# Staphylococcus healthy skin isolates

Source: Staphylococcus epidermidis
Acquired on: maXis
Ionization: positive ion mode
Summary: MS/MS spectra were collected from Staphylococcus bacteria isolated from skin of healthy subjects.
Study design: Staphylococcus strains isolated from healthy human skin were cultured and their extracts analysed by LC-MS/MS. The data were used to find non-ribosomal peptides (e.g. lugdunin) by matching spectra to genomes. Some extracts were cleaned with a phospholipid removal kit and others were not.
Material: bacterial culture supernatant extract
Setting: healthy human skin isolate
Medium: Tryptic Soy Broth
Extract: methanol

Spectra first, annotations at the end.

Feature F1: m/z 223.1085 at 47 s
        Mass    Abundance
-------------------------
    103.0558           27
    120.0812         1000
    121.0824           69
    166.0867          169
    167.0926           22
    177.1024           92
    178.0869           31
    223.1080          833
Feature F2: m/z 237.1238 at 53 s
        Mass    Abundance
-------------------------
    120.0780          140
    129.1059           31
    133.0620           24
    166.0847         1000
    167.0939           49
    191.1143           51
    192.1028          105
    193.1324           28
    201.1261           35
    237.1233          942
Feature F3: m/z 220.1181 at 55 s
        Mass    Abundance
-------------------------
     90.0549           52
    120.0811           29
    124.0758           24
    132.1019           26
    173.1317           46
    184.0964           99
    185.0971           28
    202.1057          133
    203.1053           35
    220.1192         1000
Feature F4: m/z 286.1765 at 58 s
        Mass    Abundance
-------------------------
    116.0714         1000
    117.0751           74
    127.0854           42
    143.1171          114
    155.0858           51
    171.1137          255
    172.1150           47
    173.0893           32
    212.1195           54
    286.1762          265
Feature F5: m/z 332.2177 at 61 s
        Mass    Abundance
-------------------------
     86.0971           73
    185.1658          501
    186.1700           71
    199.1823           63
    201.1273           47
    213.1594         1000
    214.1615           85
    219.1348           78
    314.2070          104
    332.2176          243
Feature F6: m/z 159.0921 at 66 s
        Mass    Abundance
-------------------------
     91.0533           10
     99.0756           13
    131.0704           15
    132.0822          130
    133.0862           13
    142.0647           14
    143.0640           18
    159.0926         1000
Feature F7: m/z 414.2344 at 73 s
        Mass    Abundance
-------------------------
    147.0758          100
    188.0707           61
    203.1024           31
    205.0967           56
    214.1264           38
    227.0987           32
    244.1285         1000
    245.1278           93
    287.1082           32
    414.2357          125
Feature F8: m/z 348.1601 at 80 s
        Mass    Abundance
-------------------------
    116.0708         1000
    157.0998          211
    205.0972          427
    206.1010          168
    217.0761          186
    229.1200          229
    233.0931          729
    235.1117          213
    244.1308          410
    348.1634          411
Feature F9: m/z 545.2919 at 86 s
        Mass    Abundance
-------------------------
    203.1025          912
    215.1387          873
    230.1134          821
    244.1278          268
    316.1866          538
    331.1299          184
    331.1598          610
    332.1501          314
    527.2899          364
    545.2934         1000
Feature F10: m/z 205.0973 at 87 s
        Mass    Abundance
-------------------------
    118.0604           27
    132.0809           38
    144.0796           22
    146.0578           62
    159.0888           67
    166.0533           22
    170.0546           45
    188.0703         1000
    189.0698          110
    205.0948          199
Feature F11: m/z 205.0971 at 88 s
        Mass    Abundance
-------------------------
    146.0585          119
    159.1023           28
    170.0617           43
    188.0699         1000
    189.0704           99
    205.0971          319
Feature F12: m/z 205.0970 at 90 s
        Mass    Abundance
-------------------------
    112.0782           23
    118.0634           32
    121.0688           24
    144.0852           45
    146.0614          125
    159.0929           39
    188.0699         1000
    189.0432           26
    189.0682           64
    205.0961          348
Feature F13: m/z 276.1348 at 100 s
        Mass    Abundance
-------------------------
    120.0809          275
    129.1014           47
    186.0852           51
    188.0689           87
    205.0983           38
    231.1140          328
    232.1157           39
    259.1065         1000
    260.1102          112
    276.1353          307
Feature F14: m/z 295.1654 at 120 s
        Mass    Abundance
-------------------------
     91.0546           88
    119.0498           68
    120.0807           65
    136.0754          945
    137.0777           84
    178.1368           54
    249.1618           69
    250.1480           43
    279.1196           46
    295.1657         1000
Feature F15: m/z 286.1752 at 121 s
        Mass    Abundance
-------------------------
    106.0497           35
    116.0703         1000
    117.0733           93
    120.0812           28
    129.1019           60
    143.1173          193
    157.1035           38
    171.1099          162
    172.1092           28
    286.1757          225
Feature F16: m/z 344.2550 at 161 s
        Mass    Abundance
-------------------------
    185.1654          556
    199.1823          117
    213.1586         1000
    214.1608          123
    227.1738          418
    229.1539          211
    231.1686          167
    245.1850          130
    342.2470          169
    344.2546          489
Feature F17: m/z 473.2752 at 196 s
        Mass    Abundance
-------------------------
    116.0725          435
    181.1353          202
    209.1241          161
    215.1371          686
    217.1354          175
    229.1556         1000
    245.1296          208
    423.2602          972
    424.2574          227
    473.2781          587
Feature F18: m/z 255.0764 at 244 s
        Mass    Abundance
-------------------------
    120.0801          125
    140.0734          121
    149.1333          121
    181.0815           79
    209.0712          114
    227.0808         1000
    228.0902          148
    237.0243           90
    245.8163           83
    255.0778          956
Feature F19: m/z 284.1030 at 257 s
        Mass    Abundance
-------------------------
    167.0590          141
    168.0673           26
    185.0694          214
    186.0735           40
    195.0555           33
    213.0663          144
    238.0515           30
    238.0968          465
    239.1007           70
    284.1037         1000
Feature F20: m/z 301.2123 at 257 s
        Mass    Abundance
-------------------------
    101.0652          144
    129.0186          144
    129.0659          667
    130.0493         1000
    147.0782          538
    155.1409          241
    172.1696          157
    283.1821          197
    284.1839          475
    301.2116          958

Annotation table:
F1 (223.1085): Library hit: Glycyl-L-phenylalanine; C11H14N2O3; [M+H]+; NCC(=O)NC(Cc1ccccc1)C(=O)O. (Organic acids and derivatives / Carboxylic acids and derivatives).
Peak formulas, by exact mass: 103.0558 C8H7+; 120.0812 C8H10N+ phenylalanine immonium; 166.0867 C9H12NO2+ (piece *NC(Cc1ccccc1)C(=O)O); 177.1024 C10H13N2O+; 223.1080 precursor
F2 (237.1238): Level 3: C12H16N2O3 | [M+H]+ | Ala-phe or isomer | C(=O)(NC(Cc1ccccc1)C(=O)O)C(C)N. Belongs to Carboxylic acids and derivatives.
Peak formulas, by exact mass: 166.0847 C9H12NO2+; 237.1233 precursor
F3 (220.1181): The ion is C9H18NO5+.
Chance of each structure for C9H17NO5 [M+H]+: pantothenic acid, CC(C)(CO)C(O)C(=O)NCCC(=O)O (0.26); Hyacinthacine c4, CC1C(O)C(O)C2C(O)C(O)C(CO)N12 (0.08); COC(=O)CNC(=O)C(O)C(C)(C)CO (0.04); none of these (0.62)
Peak formulas, by exact mass: 90.0549 C3H8NO2+; 120.0811 C8H10N+; 124.0758 C7H10NO+; 132.1019 C6H14NO2+; 184.0964 C9H14NO3+; 202.1057 C9H16NO4+; 220.1192 precursor
F4 (286.1765): C13H24N3O4+; most likely C13H23N3O4 as [M+H]+. No structure assigned. Class: Carboxylic acids and derivatives.
Chance of each structure for C13H23N3O4 [M+H]+: Gly-Leu-Pro, CC(C)CC(NC(=O)CN)C(=O)N1CCCC1C(=O)O (0.14); Ala-Val-Pro, CC(N)C(=O)NC(C(=O)N1CCCC1C(=O)O)C(C)C (0.09); Gly-Ile-Pro, CCC(C)C(NC(=O)CN)C(=O)N1CCCC1C(=O)O (0.06); CC(C)CC(N)C(=O)NCC(=O)N1CCCC1C(=O)O (0.06); Val-Ala-Pro, CC(NC(=O)C(N)C(C)C)C(=O)N1CCCC1C(=O)O (0.03); none of these (0.62)
Peak formulas, by exact mass: 116.0714 C5H10NO2+; 127.0854 C6H11N2O+; 143.1171 C7H15N2O+; 155.0858 C12H11+; 171.1137 C8H15N2O2+; 286.1762 precursor
F5 (332.2177): C15H30N3O5+; most likely C15H29N3O5 as [M+H]+. No structure assigned.
Chance of each structure for C15H29N3O5 [M+H]+: Ile-Val-Thr, CCC(C)C(N)C(=O)NC(C(=O)NC(C(=O)O)C(C)O)C(C)C (0.06); Leu-Val-Thr, CC(C)CC(N)C(=O)NC(C(=O)NC(C(=O)O)C(C)O)C(C)C (0.06); none of these (0.88)
Peak formulas, by exact mass: 86.0971 C5H12N+; 185.1658 C10H21N2O+; 199.1823 C11H23N2O+; 201.1273 C14H17O+; 213.1594 C11H21N2O2+; 219.1348 C9H19N2O4+; 314.2070 C15H28N3O4+; 332.2176 precursor
F6 (159.0921): C10H11N2+; most likely C10H10N2 as [M+H]+. No structure assigned.
Chance of each structure for C10H10N2 [M+H]+: 1,5-Naphthalenediamine, Nc1cccc2c(N)cccc12 (0.49); 6-methyl-9H-cyclohepta[b]pyrazine, CC1=Cc2nccnc2CC=C1 (0.10); 6-methyl-2,3-dihydro-1H-indole-2-carbonitrile, Cc1ccc2c(c1)NC(C#N)C2 (0.08); none of these (0.33)
Peak formulas, by exact mass: 91.0533 C7H7+; 132.0822 C9H10N+; 142.0647 C10H8N+; 159.0926 precursor
F7 (414.2344): C18H32N5O6+; most likely C18H31N5O6 as [M+H]+. No structure assigned. Class: Polypeptides.
Chance of each structure for C18H31N5O6 [M+H]+: CC(N)C(=O)NC(C(=O)N1CCCC1C(=O)NC(CCC(N)=O)C(=O)O)C(C)C (in silico) (0.06); CCC(C)C(NC(=O)CN)C(=O)N1CCCC1C(=O)NC(CCC(N)=O)C(=O)O (in silico) (0.06); CC(C)CC(NC(=O)CN)C(=O)N1CCCC1C(=O)NC(CCC(N)=O)C(=O)O (in silico) (0.04); none of these (0.84)
Peak formulas, by exact mass: 147.0758 C5H11N2O3+; 188.0707 C11H10NO2+; 205.0967 C11H13N2O2+; 244.1285 C10H18N3O4+; 414.2357 precursor
F8 (348.1601): C14H26N3O5S+; most likely C14H25N3O5S as [M+H]+. No structure assigned. Class: Carboxylic acids and derivatives.
Chance of each structure for C14H25N3O5S [M+H]+: Thr-Met-Pro, CSCCC(NC(=O)C(N)C(C)O)C(=O)N1CCCC1C(=O)O (0.43); none of these (0.57)
Peak formulas, by exact mass: 116.0708 C5H10NO2+; 157.0998 C12H13+; 205.0972 C11H13N2O2+; 229.1200 C10H17N2O4+; 235.1117 C9H19N2O3S+; 244.1308 C10H18N3O4+
F9 (545.2919): C23H41N6O9+; most likely C23H40N6O9 as [M+H]+. No structure assigned.
Chance of each structure for C23H40N6O9 [M+H]+: CC(C)C(NC(=O)C1CCCN1C(=O)C(NC(=O)C(CCC(N)=O)NC(=O)C(N)C(C)O)C(C)O)C(=O)O (in silico) (0.11); CCC(C)C(N)C(=O)NC(C(=O)NC(C(=O)NC(CC(N)=O)C(=O)N1CCCC1C(=O)O)C(C)O)C(C)O (0.09); none of these (0.80)
Peak formulas, by exact mass: 215.1387 C10H19N2O3+; 230.1134 C9H16N3O4+; 244.1278 C10H18N3O4+; 545.2934 precursor
F10 (205.0973): [M+H]+ of Tryptophan (C11H12N2O2); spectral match. NC(Cc1c[nH]c2ccccc12)C(=O)O Ambiguous: O=C(O)CNCc1c[nH]c2ccccc12 fits too.
Peak formulas, by exact mass: 132.0809 C9H10N+; 144.0796 C10H10N+; 188.0703 C11H10NO2+; 205.0948 precursor
F11 (205.0971): The ion is C11H13N2O2+. Class: Indoles and derivatives.
Peak formulas, by exact mass: 146.0585 C9H8NO+; 170.0617 C11H8NO+; 188.0699 C11H10NO2+; 205.0971 precursor
F12 (205.0970): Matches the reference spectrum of Tryptophan. Formula C11H12N2O2, ion [M+H]+, structure C(c1c[nH]c2ccccc12)C(N)C(=O)O. Alternative with the same formula: O=C(O)CNCc1c[nH]c2ccccc12. (Organoheterocyclic compounds > Indoles and derivatives).
Peak formulas, by exact mass: 118.0634 C8H8N+; 146.0614 C9H8NO+; 159.0929 C10H11N2+; 188.0699 C11H10NO2+; 205.0961 precursor
F13 (276.1348): The ion is C14H18N3O3+. Class: Carboxylic acids and derivatives.
Chance of each structure for C14H17N3O3 [M+H]+: Cyclo(S-Phe-S-Gln), NC(=O)CCC1NC(=O)C(Cc2ccccc2)NC1=O (0.30); none of these (0.70)
Peak formulas, by exact mass: 120.0809 C8H10N+; 129.1014 C6H13N2O+; 186.0852 C7H12N3O3+; 188.0689 C11H10NO2+; 231.1140 C13H15N2O2+; 259.1065 C14H15N2O3+; 276.1353 precursor
F14 (295.1654): Level 3: C15H22N2O4 | [M+H]+ | H-Tyr-Leu-OH or isomer | CC(C)CC(NC(=O)C(N)Cc1ccc(O)cc1)C(=O)O Could also be H-Tyr-Ile-OH (CCC(C)C(NC(=O)C(N)Cc1ccc(O)cc1)C(=O)O).
Peak formulas, by exact mass: 91.0546 C7H7+; 119.0498 C8H7O+; 120.0807 C8H10N+; 136.0754 C8H10NO+; 249.1618 C14H21N2O2+; 295.1657 precursor
F15 (286.1752): C13H24N3O4+; most likely C13H23N3O4 as [M+H]+. No structure assigned. Class: Carboxylic acids and derivatives.
Chance of each structure for C13H23N3O4 [M+H]+: Gly-Leu-Pro, CC(C)CC(NC(=O)CN)C(=O)N1CCCC1C(=O)O (0.14); Ala-Val-Pro, CC(N)C(=O)NC(C(=O)N1CCCC1C(=O)O)C(C)C (0.09); Gly-Ile-Pro, CCC(C)C(NC(=O)CN)C(=O)N1CCCC1C(=O)O (0.06); CC(C)CC(N)C(=O)NCC(=O)N1CCCC1C(=O)O (0.06); Val-Ala-Pro, CC(NC(=O)C(N)C(C)C)C(=O)N1CCCC1C(=O)O (0.03); none of these (0.62)
Peak formulas, by exact mass: 116.0703 C5H10NO2+; 129.1019 C6H13N2O+; 143.1173 C7H15N2O+; 286.1757 precursor
F16 (344.2550): C17H34N3O4+; most likely C17H33N3O4 as [M+H]+. No structure assigned.
Peak formulas, by exact mass: 185.1654 C10H21N2O+; 199.1823 C11H23N2O+; 213.1586 C11H21N2O2+; 227.1738 C12H23N2O2+; 229.1539 C11H21N2O3+; 231.1686 C11H23N2O3+; 245.1850 C12H25N2O3+; 344.2546 precursor
F17 (473.2752): C25H37N4O5+; most likely C25H36N4O5 as [M+H]+. No structure assigned. Class: Polypeptides.
Chance of each structure for C25H36N4O5 [M+H]+: CCC(C)C(NC(=O)C1CCCN1C(=O)C(Cc1ccccc1)NC(=O)C1CCCN1)C(=O)O (in silico) (0.06); CC(C)CC(NC(=O)C1CCCN1C(=O)C(Cc1ccccc1)NC(=O)C1CCCN1)C(=O)O (in silico) (0.03); CCC(C)C(NC(=O)C1CCCN1C(=O)C1CCCN1C(=O)C(N)Cc1ccccc1)C(=O)O (in silico) (0.03); none of these (0.88)
Peak formulas, by exact mass: 181.1353 C10H17N2O+; 209.1241 C6H17N4O4+; 215.1371 C10H19N2O3+; 217.1354 C13H17N2O+; 229.1556 C11H21N2O3+; 423.2602 C21H35N4O5+; 473.2781 precursor
F18 (255.0764): C14H11N2O3+; most likely C14H10N2O3 as [M+H]+. No structure assigned.
Chance of each structure for C14H10N2O3 [M+H]+: 9H-Pyrido(3,4-b)indole-3-carboxylic acid, 1-acetyl-, CC(=O)c1nc(C(=O)O)cc2c1[nH]c1ccccc12 (0.29); 5-methyl-4-oxo-1H-1,10-phenanthroline-2-carboxylic acid, Cc1cc2cccnc2c2[nH]c(C(=O)O)cc(=O)c12 (0.04); none of these (0.67)
Peak formulas, by exact mass: 209.0712 C13H9N2O+; 227.0808 C13H11N2O2+; 255.0778 precursor
F19 (284.1030): C15H14N3O3+; most likely C15H13N3O3 as [M+H]+. No structure assigned.
Chance of each structure for C15H13N3O3 [M+H]+: 2-(9H-pyrido[3,4-b]indole-3-carbonylamino)propanoic acid, CC(NC(=O)c1cc2c(cn1)[nH]c1ccccc12)C(=O)O (0.29); CC(NC(=O)c1nccc2c1[nH]c1ccccc12)C(=O)O (in silico) (0.15); none of these (0.56)
Peak formulas, by exact mass: 167.0590 C11H7N2+; 185.0694 C11H9N2O+; 195.0555 C12H7N2O+; 213.0663 C12H9N2O2+; 238.0515 C14H8NO3+; 238.0968 C14H12N3O+; 284.1037 precursor
F20 (301.2123): C15H29N2O4+; most likely C15H28N2O4 as [M+H]+. No structure assigned.
Chance of each structure for C15H28N2O4 [M+H]+: Gln-C10:0, CCCCCCCCCC(=O)NC(CCC(N)=O)C(=O)O (0.30); none of these (0.70)
Peak formulas, by exact mass: 129.0186 C5H5O4+; 129.0659 C5H9N2O2+; 130.0493 C5H8NO3+; 172.1696 C10H22NO+; 284.1839 C15H26NO4+; 301.2116 precursor
